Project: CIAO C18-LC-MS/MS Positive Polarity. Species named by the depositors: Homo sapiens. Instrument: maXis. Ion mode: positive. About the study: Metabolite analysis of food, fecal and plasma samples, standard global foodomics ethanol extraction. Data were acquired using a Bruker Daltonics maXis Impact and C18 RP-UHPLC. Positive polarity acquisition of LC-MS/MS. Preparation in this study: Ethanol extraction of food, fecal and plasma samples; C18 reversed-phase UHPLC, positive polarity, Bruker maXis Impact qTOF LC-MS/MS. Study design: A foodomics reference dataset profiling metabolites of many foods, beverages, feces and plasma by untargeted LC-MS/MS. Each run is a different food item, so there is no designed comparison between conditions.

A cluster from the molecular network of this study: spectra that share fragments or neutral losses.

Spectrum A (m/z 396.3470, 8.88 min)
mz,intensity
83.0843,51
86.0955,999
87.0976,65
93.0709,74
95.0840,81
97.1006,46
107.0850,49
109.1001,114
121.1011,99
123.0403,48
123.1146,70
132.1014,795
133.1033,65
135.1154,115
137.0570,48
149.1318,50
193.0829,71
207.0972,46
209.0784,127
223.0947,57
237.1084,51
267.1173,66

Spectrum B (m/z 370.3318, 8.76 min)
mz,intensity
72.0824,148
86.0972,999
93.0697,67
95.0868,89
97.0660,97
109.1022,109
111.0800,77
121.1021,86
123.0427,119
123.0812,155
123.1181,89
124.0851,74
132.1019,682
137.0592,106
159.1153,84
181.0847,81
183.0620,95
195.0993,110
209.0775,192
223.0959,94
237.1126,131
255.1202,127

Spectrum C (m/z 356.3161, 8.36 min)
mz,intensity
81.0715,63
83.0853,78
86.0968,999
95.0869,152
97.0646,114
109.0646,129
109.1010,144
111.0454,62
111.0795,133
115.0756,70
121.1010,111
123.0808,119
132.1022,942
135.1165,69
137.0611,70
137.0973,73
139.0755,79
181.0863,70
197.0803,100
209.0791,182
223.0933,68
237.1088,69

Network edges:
A vs C: delta m/z 40.0309, +C3H4
A vs B: delta m/z 26.0152, +C2H2

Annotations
A: Main product ions: 135.1154 C10H15+, 132.1014 C6H14NO2+, 86.0955 C5H12N+. Lipid FA 18:1 amide of leucine (C24H45NO3, [M+H]+); chains and positions are not fixed. (p = 0.90)
C: Likely formula C21H41NO3 ([M+H]+, ion C21H42NO3+). Likely class: Carboxylic acids and derivatives.
B: Assigned ions: 132.1019 C6H14NO2+, 109.1022 C8H13+, 97.0660 C6H9O+, 86.0972 C5H12N+. Composition C22H44NO3+; not identified further. (p = 0.99)
